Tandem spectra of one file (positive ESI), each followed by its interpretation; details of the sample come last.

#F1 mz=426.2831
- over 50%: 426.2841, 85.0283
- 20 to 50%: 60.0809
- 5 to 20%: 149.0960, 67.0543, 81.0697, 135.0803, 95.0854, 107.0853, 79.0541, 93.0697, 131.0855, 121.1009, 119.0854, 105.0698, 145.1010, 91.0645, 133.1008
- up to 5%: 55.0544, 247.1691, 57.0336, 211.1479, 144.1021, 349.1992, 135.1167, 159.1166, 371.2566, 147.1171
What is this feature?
[M+H]+ of CAR 16:3;O2, C23H39NO6 (rule-based lipid annotation). It comes off at 323 s.
Peaks:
- m/z 55.0544 C4H7+
- m/z 57.0336 C3H5O+
- m/z 60.0809 C3H10N+
- m/z 67.0543 C5H7+
- m/z 79.0541 C6H7+
- m/z 81.0697 C6H9+
- m/z 85.0283 C4H5O2+
- m/z 93.0697 C7H9+
- m/z 95.0854 C7H11+
- m/z 105.0698 C8H9+
- m/z 107.0853 C8H11+
- m/z 119.0854 C9H11+
- m/z 121.1009 C9H13+
- m/z 131.0855 C10H11+
- m/z 133.1008 C10H13+
- m/z 135.0803 C9H11O+
- m/z 144.1021 C7H14NO2+
- m/z 145.1010 C11H13+
- m/z 149.0960 C10H13O+
- m/z 211.1479 C16H19+
- m/z 247.1691 C16H23O2+
- m/z 426.2841 C23H40NO6+ precursor

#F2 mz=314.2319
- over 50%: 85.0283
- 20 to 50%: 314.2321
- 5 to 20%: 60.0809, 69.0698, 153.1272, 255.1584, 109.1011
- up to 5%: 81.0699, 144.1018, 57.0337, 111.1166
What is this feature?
[M+H]+ of CAR 10:1, C17H31NO4 (rule-based lipid annotation). It comes off at 313 s.
Peaks:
- m/z 60.0809 C3H10N+
- m/z 69.0698 C5H9+
- m/z 85.0283 C4H5O2+
- m/z 109.1011 C8H13+
- m/z 153.1272 C10H17O+
- m/z 255.1584 C14H23O4+
- m/z 314.2321 C17H32NO4+ precursor

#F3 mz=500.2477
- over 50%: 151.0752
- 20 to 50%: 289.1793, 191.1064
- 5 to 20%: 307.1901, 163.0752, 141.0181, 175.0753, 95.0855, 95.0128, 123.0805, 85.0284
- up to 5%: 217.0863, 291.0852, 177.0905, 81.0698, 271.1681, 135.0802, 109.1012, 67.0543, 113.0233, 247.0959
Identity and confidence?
Likely formula C24H34O10 ([M+NH4]+, ion C24H38NO10+). It comes off at 324 s.
Peaks:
- m/z 85.0284 C4H5O2+
- m/z 95.0128 C5H3O2+
- m/z 95.0855 C7H11+
- m/z 123.0805 C8H11O+
- m/z 141.0181 C6H5O4+
- m/z 151.0752 C9H11O2+
- m/z 163.0752 C10H11O2+
- m/z 175.0753 C11H11O2+
- m/z 191.1064 C12H15O2+
- m/z 217.0863 C13H13O3+
- m/z 289.1793 C18H25O3+
- m/z 307.1901 C18H27O4+

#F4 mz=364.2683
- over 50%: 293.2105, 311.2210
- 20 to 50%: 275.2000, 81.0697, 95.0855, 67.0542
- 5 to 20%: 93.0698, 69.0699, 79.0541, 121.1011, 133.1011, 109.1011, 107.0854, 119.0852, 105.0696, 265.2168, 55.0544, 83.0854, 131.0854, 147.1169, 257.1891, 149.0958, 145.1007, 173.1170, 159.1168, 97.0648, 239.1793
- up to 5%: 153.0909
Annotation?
Likely formula C18H34O6 ([M+NH4]+, ion C18H38NO6+). Class: Fatty Acyls. It comes off at 322 s.
Structure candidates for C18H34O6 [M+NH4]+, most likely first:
- Phloionic acid, O=C(O)CCCCCCCC(O)C(O)CCCCCCCC(=O)O: 46%
- other: 54%
Peaks:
- m/z 55.0544 C4H7+
- m/z 67.0542 C5H7+
- m/z 69.0699 C5H9+
- m/z 79.0541 C6H7+
- m/z 81.0697 C6H9+
- m/z 83.0854 C6H11+
- m/z 93.0698 C7H9+
- m/z 95.0855 C7H11+
- m/z 97.0648 C6H9O+
- m/z 105.0696 C8H9+
- m/z 107.0854 C8H11+
- m/z 109.1011 C8H13+
- m/z 119.0852 C9H11+
- m/z 121.1011 C9H13+
- m/z 131.0854 C10H11+
- m/z 133.1011 C10H13+
- m/z 145.1007 C11H13+
- m/z 147.1169 C11H15+
- m/z 149.0958 C10H13O+
- m/z 153.0909 C9H13O2+
- m/z 159.1168 C12H15+
- m/z 173.1170 C9H17O3+
- m/z 265.2168 C17H29O2+
- m/z 275.2000 C18H27O2+
- m/z 293.2105 C18H29O3+
- m/z 311.2210 C18H31O4+

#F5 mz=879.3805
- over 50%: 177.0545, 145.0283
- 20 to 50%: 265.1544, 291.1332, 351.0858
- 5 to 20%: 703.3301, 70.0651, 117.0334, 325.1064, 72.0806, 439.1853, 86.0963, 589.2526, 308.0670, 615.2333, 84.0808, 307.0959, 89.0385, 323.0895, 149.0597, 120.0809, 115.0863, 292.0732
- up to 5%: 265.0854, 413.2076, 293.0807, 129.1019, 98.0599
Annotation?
Likely formula C48H54N4O12 ([M+H]+, ion C48H55N4O12+). It comes off at 320 s.
Structure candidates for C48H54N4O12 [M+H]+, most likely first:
- COc1cc(C=CC(=O)NCCCCNC(=O)C=Cc2cc(OC)c3c(c2)C(C(=O)NCCCCNC(=O)C=Cc2ccc(O)c(OC)c2)C(c2ccc(O)c(OC)c2)O3)ccc1O (in silico): 14%
- other: 86%
Peaks:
- m/z 70.0651 C4H8N+
- m/z 72.0806 C4H10N+
- m/z 84.0808 C5H10N+
- m/z 86.0963 C5H12N+
- m/z 89.0385 C7H5+
- m/z 98.0599 C5H8NO+
- m/z 115.0863 C5H11N2O+
- m/z 117.0334 C8H5O+
- m/z 120.0809 C8H10N+
- m/z 129.1019 C6H13N2O+
- m/z 145.0283 C9H5O2+
- m/z 149.0597 C9H9O2+
- m/z 177.0545 C10H9O3+
- m/z 265.0854 C17H13O3+
- m/z 265.1544 C14H21N2O3+
- m/z 291.1332 C15H19N2O4+
- m/z 293.0807 C18H13O4+
- m/z 307.0959 C19H15O4+
- m/z 308.0670 C16H10N3O4+
- m/z 325.1064 C19H17O5+
- m/z 351.0858 C20H15O6+
- m/z 413.2076 C23H29N2O5+
- m/z 439.1853 C24H27N2O6+
- m/z 589.2526 C33H37N2O8+
- m/z 615.2333 C34H35N2O9+

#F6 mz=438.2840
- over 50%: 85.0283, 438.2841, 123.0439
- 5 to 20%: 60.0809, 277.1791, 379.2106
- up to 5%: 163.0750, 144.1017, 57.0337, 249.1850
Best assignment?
Lipid: CAR 17:4;O2 (C24H39NO6, [M+H]+). It comes off at 315 s.
Peaks:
- m/z 60.0809 C3H10N+
- m/z 85.0283 C4H5O2+
- m/z 123.0439 C7H7O2+
- m/z 163.0750 C10H11O2+
- m/z 277.1791 C17H25O3+
- m/z 379.2106 C21H31O6+
- m/z 438.2841 C24H40NO6+ precursor

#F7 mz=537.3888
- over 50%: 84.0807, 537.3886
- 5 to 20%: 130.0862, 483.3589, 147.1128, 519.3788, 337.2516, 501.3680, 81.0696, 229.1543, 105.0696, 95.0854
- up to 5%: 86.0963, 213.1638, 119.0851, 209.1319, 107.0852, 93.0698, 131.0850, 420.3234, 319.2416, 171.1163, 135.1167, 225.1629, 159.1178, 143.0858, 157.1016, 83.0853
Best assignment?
Tentative: Lys-CA (C30H52N2O6, [M+H]+), CC(CCC(=O)NC(CCCCN)C(=O)O)C1CCC2C3C(O)CC4CC(O)CCC4(C)C3CC(O)C12C, or a close isomer. It comes off at 313 s.
Peaks:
- m/z 81.0696 C6H9+
- m/z 84.0807 C5H10N+
- m/z 86.0963 C5H12N+
- m/z 93.0698 C7H9+
- m/z 95.0854 C7H11+
- m/z 105.0696 C8H9+
- m/z 107.0852 C8H11+
- m/z 119.0851 C9H11+
- m/z 130.0862 C6H12NO2+
- m/z 131.0850 C10H11+
- m/z 135.1167 C10H15+
- m/z 143.0858 C11H11+
- m/z 147.1128 C6H15N2O2+
- m/z 157.1016 C12H13+
- m/z 171.1163 C13H15+
- m/z 209.1319 C16H17+
- m/z 213.1638 C16H21+
- m/z 225.1629 C17H21+
- m/z 229.1543 C11H21N2O3+
- m/z 537.3886 C30H53N2O6+ precursor

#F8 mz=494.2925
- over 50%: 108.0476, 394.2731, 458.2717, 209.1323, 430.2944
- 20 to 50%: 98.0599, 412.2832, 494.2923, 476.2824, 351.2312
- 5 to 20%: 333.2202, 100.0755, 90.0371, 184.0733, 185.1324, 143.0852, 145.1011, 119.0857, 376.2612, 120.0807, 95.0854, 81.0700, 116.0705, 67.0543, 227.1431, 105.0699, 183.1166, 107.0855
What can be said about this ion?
Composition C27H44NO5S+; not identified further. Class: Steroids and steroid derivatives. It comes off at 303 s.
Peaks:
- m/z 67.0543 C5H7+
- m/z 81.0700 C6H9+
- m/z 90.0371 C3H8NS+
- m/z 95.0854 C7H11+
- m/z 98.0599 C5H8NO+
- m/z 100.0755 C5H10NO+
- m/z 105.0699 C8H9+
- m/z 107.0855 C8H11+
- m/z 108.0476 C3H10NOS+
- m/z 116.0705 C5H10NO2+
- m/z 119.0857 C9H11+
- m/z 120.0807 C8H10N+
- m/z 143.0852 C11H11+
- m/z 145.1011 C11H13+
- m/z 183.1166 C14H15+
- m/z 185.1324 C14H17+
- m/z 209.1323 C16H17+
- m/z 227.1431 C16H19O+
- m/z 333.2202 C24H29O+
- m/z 351.2312 C24H31O2+
- m/z 394.2731 C26H36NO2+
- m/z 412.2832 C26H38NO3+
- m/z 430.2944 C26H40NO4+
- m/z 458.2717 C27H40NO3S+
- m/z 476.2824 C27H42NO4S+
- m/z 494.2923 C27H44NO5S+ precursor

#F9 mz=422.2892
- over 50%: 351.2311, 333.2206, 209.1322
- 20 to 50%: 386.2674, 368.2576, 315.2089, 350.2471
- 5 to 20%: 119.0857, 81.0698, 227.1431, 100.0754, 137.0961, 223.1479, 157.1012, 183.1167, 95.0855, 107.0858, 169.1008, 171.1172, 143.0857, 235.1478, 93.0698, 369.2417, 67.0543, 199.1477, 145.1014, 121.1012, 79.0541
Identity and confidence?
Composition C24H40NO5+; not identified further. Class: Steroids and steroid derivatives. It comes off at 316 s.
Peaks:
- m/z 67.0543 C5H7+
- m/z 79.0541 C6H7+
- m/z 81.0698 C6H9+
- m/z 93.0698 C7H9+
- m/z 95.0855 C7H11+
- m/z 100.0754 C5H10NO+
- m/z 107.0858 C8H11+
- m/z 119.0857 C9H11+
- m/z 121.1012 C9H13+
- m/z 137.0961 C9H13O+
- m/z 143.0857 C11H11+
- m/z 145.1014 C11H13+
- m/z 157.1012 C12H13+
- m/z 169.1008 C13H13+
- m/z 171.1172 C13H15+
- m/z 183.1167 C14H15+
- m/z 199.1477 C15H19+
- m/z 209.1322 C16H17+
- m/z 223.1479 C17H19+
- m/z 227.1431 C16H19O+
- m/z 333.2206 C24H29O+
- m/z 350.2471 C24H32NO+
- m/z 351.2311 C24H31O2+
- m/z 368.2576 C24H34NO2+
- m/z 369.2417 C24H33O3+
- m/z 386.2674 C24H36NO3+

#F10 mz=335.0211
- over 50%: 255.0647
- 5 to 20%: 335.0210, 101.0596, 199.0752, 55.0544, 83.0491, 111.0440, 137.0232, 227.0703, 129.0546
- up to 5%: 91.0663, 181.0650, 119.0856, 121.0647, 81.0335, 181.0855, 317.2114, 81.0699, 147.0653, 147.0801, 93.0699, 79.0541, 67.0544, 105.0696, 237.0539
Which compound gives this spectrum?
Likely formula C15H10O7S ([M+H]+, ion C15H11O7S+). Class: Isoflavonoids. It comes off at 308 s.
Structure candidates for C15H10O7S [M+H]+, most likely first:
- [3-(4-hydroxyphenyl)-4-oxochromen-7-yl] hydrogen sulfate, O=c1c(-c2ccc(O)cc2)coc2cc(OS(=O)(=O)O)ccc12: 19%
- Daidzein 4'-sulfate, O=c1c(-c2ccc(OS(=O)(=O)O)cc2)coc2cc(O)ccc12: 12%
- other: 69%
Peaks:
- m/z 137.0232 C7H5O3+
- m/z 181.0650 C13H9O+
- m/z 199.0752 C13H11O2+
- m/z 227.0703 C14H11O3+
- m/z 255.0647 C15H11O4+
- m/z 335.0210 C15H11O7S+ precursor

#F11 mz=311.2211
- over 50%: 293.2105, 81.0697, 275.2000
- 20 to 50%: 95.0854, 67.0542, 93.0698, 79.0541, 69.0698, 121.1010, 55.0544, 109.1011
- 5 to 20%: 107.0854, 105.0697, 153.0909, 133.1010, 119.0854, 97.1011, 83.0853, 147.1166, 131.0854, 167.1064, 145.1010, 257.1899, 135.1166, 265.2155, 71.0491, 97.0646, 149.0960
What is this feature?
Composition C18H31O4+; not identified further. Class: Fatty Acyls. It comes off at 321 s.
Peaks:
- m/z 55.0544 C4H7+
- m/z 67.0542 C5H7+
- m/z 69.0698 C5H9+
- m/z 71.0491 C4H7O+
- m/z 79.0541 C6H7+
- m/z 81.0697 C6H9+
- m/z 83.0853 C6H11+
- m/z 93.0698 C7H9+
- m/z 95.0854 C7H11+
- m/z 97.0646 C6H9O+
- m/z 97.1011 C7H13+
- m/z 105.0697 C8H9+
- m/z 107.0854 C8H11+
- m/z 109.1011 C8H13+
- m/z 119.0854 C9H11+
- m/z 121.1010 C9H13+
- m/z 131.0854 C10H11+
- m/z 133.1010 C10H13+
- m/z 135.1166 C10H15+
- m/z 145.1010 C11H13+
- m/z 147.1166 C11H15+
- m/z 149.0960 C10H13O+
- m/z 153.0909 C9H13O2+
- m/z 167.1064 C10H15O2+
- m/z 257.1899 C18H25O+
- m/z 265.2155 C17H29O2+
- m/z 275.2000 C18H27O2+
- m/z 293.2105 C18H29O3+

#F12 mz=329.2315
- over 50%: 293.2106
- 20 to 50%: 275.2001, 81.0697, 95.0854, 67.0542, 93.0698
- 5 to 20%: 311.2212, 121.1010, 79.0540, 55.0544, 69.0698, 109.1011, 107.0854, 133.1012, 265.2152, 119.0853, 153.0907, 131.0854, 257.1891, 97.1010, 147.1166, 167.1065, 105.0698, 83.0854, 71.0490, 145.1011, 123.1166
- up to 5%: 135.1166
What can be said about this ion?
Composition C18H33O5+; not identified further. Class: Fatty Acyls. It comes off at 322 s.
Peaks:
- m/z 55.0544 C4H7+
- m/z 67.0542 C5H7+
- m/z 69.0698 C5H9+
- m/z 71.0490 C4H7O+
- m/z 79.0540 C6H7+
- m/z 81.0697 C6H9+
- m/z 83.0854 C6H11+
- m/z 93.0698 C7H9+
- m/z 95.0854 C7H11+
- m/z 97.1010 C7H13+
- m/z 105.0698 C8H9+
- m/z 107.0854 C8H11+
- m/z 109.1011 C8H13+
- m/z 119.0853 C9H11+
- m/z 121.1010 C9H13+
- m/z 123.1166 C9H15+
- m/z 131.0854 C10H11+
- m/z 133.1012 C10H13+
- m/z 135.1166 C10H15+
- m/z 145.1011 C11H13+
- m/z 147.1166 C11H15+
- m/z 153.0907 C9H13O2+
- m/z 167.1065 C10H15O2+
- m/z 257.1891 C18H25O+
- m/z 265.2152 C17H29O2+
- m/z 275.2001 C18H27O2+
- m/z 293.2106 C18H29O3+
- m/z 311.2212 C18H31O4+

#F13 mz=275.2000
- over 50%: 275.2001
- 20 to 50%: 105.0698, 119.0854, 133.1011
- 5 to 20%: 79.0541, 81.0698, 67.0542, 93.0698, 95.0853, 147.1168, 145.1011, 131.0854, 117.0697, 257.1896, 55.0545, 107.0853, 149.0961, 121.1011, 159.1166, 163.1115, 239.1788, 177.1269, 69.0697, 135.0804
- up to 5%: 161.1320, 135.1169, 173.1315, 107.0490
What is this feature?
Composition C18H27O2+; not identified further. Class: Fatty Acyls. May be an in-source fragment. It comes off at 321 s.
Peaks:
- m/z 55.0545 C4H7+
- m/z 67.0542 C5H7+
- m/z 69.0697 C5H9+
- m/z 79.0541 C6H7+
- m/z 81.0698 C6H9+
- m/z 93.0698 C7H9+
- m/z 95.0853 C7H11+
- m/z 105.0698 C8H9+
- m/z 107.0490 C7H7O+
- m/z 107.0853 C8H11+
- m/z 117.0697 C9H9+
- m/z 119.0854 C9H11+
- m/z 121.1011 C9H13+
- m/z 131.0854 C10H11+
- m/z 133.1011 C10H13+
- m/z 135.0804 C9H11O+
- m/z 135.1169 C10H15+
- m/z 145.1011 C11H13+
- m/z 147.1168 C11H15+
- m/z 149.0961 C10H13O+
- m/z 159.1166 C12H15+
- m/z 161.1320 C12H17+
- m/z 163.1115 C11H15O+
- m/z 173.1315 C13H17+
- m/z 177.1269 C12H17O+
- m/z 239.1788 C18H23+
- m/z 257.1896 C18H25O+
- m/z 275.2001 C18H27O2+ precursor

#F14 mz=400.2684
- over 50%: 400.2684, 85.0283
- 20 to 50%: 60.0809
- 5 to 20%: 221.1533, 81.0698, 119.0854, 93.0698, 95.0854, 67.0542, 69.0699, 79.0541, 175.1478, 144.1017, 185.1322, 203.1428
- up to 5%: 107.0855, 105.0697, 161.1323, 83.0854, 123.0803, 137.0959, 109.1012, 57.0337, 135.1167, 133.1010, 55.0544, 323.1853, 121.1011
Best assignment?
CAR 14:2;O2, C21H37NO6, [M+H]+; acylcarnitine by its class-specific fragments. It comes off at 307 s.
Peaks:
- m/z 57.0337 C3H5O+
- m/z 60.0809 C3H10N+
- m/z 67.0542 C5H7+
- m/z 69.0699 C5H9+
- m/z 79.0541 C6H7+
- m/z 81.0698 C6H9+
- m/z 83.0854 C6H11+
- m/z 85.0283 C4H5O2+
- m/z 93.0698 C7H9+
- m/z 95.0854 C7H11+
- m/z 105.0697 C8H9+
- m/z 107.0855 C8H11+
- m/z 109.1012 C8H13+
- m/z 119.0854 C9H11+
- m/z 123.0803 C8H11O+
- m/z 137.0959 C9H13O+
- m/z 144.1017 C7H14NO2+
- m/z 161.1323 C12H17+
- m/z 175.1478 C13H19+
- m/z 185.1322 C14H17+
- m/z 203.1428 C14H19O+
- m/z 221.1533 C14H21O2+
- m/z 400.2684 C21H38NO6+ precursor

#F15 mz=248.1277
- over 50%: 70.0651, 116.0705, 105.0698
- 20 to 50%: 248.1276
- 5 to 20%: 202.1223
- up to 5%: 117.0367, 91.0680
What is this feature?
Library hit: O=C(O)C1CCCN1C(=O)CCc1ccccc1; C14H17NO3; [M+H]+. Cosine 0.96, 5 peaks. It comes off at 305 s.
Peaks:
- m/z 70.0651 C4H8N+ pyrrolinium (proline/pyrrolidine immonium)
- m/z 105.0698 C8H9+ (piece *CCc1ccccc1)
- m/z 116.0705 C5H10NO2+ (piece *N1CCCC1C(=O)O)
- m/z 202.1223 C13H16NO+
- m/z 248.1276 C14H18NO3+ precursor

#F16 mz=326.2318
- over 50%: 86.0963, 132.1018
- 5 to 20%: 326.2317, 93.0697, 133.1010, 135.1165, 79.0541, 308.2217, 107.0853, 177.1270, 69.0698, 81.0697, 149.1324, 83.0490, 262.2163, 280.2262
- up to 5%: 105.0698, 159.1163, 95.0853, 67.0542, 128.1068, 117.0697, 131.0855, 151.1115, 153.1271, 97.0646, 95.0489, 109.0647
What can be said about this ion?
Composition C18H32NO4+; not identified further. Class: Carboxylic acids and derivatives. It comes off at 323 s.
Peaks:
- m/z 67.0542 C5H7+
- m/z 69.0698 C5H9+
- m/z 79.0541 C6H7+
- m/z 81.0697 C6H9+
- m/z 83.0490 C5H7O+
- m/z 86.0963 C5H12N+
- m/z 93.0697 C7H9+
- m/z 95.0853 C7H11+
- m/z 105.0698 C8H9+
- m/z 107.0853 C8H11+
- m/z 117.0697 C9H9+
- m/z 128.1068 C7H14NO+
- m/z 132.1018 C6H14NO2+
- m/z 133.1010 C10H13+
- m/z 135.1165 C10H15+
- m/z 149.1324 C11H17+
- m/z 159.1163 C12H15+
- m/z 177.1270 C12H17O+
- m/z 262.2163 C17H28NO+
- m/z 280.2262 C17H30NO2+
- m/z 308.2217 C18H30NO3+
- m/z 326.2317 C18H32NO4+ precursor

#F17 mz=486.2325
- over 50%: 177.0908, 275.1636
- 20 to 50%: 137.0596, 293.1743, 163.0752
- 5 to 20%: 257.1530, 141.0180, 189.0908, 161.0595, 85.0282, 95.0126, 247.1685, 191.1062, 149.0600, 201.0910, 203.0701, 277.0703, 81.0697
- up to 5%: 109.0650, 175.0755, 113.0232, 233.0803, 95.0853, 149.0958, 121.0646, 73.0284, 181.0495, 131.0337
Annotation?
Likely formula C23H32O10 ([M+NH4]+, ion C23H36NO10+). It comes off at 315 s.
Peaks:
- m/z 81.0697 C6H9+
- m/z 85.0282 C4H5O2+
- m/z 95.0126 C5H3O2+
- m/z 109.0650 C7H9O+
- m/z 113.0232 C5H5O3+
- m/z 137.0596 C8H9O2+
- m/z 141.0180 C6H5O4+
- m/z 149.0600 C9H9O2+
- m/z 161.0595 C10H9O2+
- m/z 163.0752 C10H11O2+
- m/z 175.0755 C11H11O2+
- m/z 177.0908 C11H13O2+
- m/z 189.0908 C12H13O2+
- m/z 191.1062 C12H15O2+
- m/z 201.0910 C13H13O2+
- m/z 203.0701 C12H11O3+
- m/z 247.1685 C16H23O2+
- m/z 257.1530 C17H21O2+
- m/z 275.1636 C17H23O3+
- m/z 293.1743 C17H25O4+

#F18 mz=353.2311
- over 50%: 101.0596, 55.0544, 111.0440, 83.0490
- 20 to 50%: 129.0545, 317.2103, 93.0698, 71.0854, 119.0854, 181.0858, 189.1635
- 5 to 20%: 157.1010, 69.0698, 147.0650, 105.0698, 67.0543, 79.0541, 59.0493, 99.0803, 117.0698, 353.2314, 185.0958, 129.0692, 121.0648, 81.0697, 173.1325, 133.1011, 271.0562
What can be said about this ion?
Composition C20H33O5+; not identified further. It comes off at 306 s.
Peaks:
- m/z 55.0544 C4H7+
- m/z 59.0493 C3H7O+
- m/z 67.0543 C5H7+
- m/z 69.0698 C5H9+
- m/z 71.0854 C5H11+
- m/z 79.0541 C6H7+
- m/z 81.0697 C6H9+
- m/z 83.0490 C5H7O+
- m/z 93.0698 C7H9+
- m/z 99.0803 C6H11O+
- m/z 101.0596 C5H9O2+
- m/z 105.0698 C8H9+
- m/z 111.0440 C6H7O2+
- m/z 117.0698 C9H9+
- m/z 119.0854 C9H11+
- m/z 121.0648 C8H9O+
- m/z 129.0545 C6H9O3+
- m/z 129.0692 C10H9+
- m/z 133.1011 C10H13+
- m/z 147.0650 C6H11O4+
- m/z 157.1010 C12H13+
- m/z 173.1325 C13H17+
- m/z 181.0858 C10H13O3+
- m/z 185.0958 C13H13O+
- m/z 189.1635 C14H21+
- m/z 317.2103 C20H29O3+
- m/z 353.2314 C20H33O5+ precursor

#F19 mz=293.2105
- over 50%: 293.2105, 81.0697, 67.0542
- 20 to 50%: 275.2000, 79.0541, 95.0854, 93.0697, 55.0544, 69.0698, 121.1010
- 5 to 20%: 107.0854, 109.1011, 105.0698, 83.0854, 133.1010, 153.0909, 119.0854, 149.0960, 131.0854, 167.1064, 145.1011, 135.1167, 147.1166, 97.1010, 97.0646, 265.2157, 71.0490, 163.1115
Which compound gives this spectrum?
Composition C18H29O3+; not identified further. Class: Fatty Acyls. It comes off at 321 s.
Peaks:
- m/z 55.0544 C4H7+
- m/z 67.0542 C5H7+
- m/z 69.0698 C5H9+
- m/z 71.0490 C4H7O+
- m/z 79.0541 C6H7+
- m/z 81.0697 C6H9+
- m/z 83.0854 C6H11+
- m/z 93.0697 C7H9+
- m/z 95.0854 C7H11+
- m/z 97.0646 C6H9O+
- m/z 97.1010 C7H13+
- m/z 105.0698 C8H9+
- m/z 107.0854 C8H11+
- m/z 109.1011 C8H13+
- m/z 119.0854 C9H11+
- m/z 121.1010 C9H13+
- m/z 131.0854 C10H11+
- m/z 133.1010 C10H13+
- m/z 135.1167 C10H15+
- m/z 145.1011 C11H13+
- m/z 147.1166 C11H15+
- m/z 149.0960 C10H13O+
- m/z 153.0909 C9H13O2+
- m/z 163.1115 C11H15O+
- m/z 167.1064 C10H15O2+
- m/z 265.2157 C17H29O2+
- m/z 275.2000 C18H27O2+
- m/z 293.2105 C18H29O3+ precursor

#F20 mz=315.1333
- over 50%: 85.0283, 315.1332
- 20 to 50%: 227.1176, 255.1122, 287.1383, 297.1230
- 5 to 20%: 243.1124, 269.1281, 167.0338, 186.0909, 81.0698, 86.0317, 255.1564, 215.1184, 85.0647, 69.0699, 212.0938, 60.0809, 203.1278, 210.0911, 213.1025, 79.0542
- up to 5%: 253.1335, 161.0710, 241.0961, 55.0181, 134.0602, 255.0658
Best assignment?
Likely formula C17H18N2O4 ([M+H]+, ion C17H19N2O4+). It comes off at 319 s.
Structure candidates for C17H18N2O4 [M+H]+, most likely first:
- C=CC1=C(C)C(=O)NC1=Cc1[nH]c(C=O)c(CCC(=O)O)c1C: 28%
- C=CC1=C(C)C(=Cc2[nH]c(C=O)c(CCC(=O)O)c2C)NC1=O: 7%
- other: 65%
Peaks:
- m/z 55.0181 C3H3O+
- m/z 60.0809 C3H10N+
- m/z 69.0699 C5H9+
- m/z 79.0542 C6H7+
- m/z 81.0698 C6H9+
- m/z 85.0283 C4H5O2+
- m/z 85.0647 C5H9O+
- m/z 134.0602 C8H8NO+
- m/z 161.0710 C9H9N2O+
- m/z 167.0338 C8H7O4+
- m/z 186.0909 C12H12NO+
- m/z 210.0911 C14H12NO+
- m/z 213.1025 C13H13N2O+
- m/z 215.1184 C13H15N2O+
- m/z 227.1176 C14H15N2O+
- m/z 241.0961 C14H13N2O2+
- m/z 243.1124 C14H15N2O2+
- m/z 253.1335 C16H17N2O+
- m/z 255.0658 C15H11O4+
- m/z 255.1122 C15H15N2O2+
- m/z 269.1281 C16H17N2O2+
- m/z 287.1383 C16H19N2O3+
- m/z 297.1230 C17H17N2O3+
- m/z 315.1332 C17H19N2O4+ precursor

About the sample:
Source: Mus musculus
MS platform: Q Exactive
Preparation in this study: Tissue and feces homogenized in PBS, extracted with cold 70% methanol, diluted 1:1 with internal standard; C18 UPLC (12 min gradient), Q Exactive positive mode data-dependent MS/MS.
This injection: material: cecum; extract: 70% methanol
Data set: BAAT knockout mouse metabolome
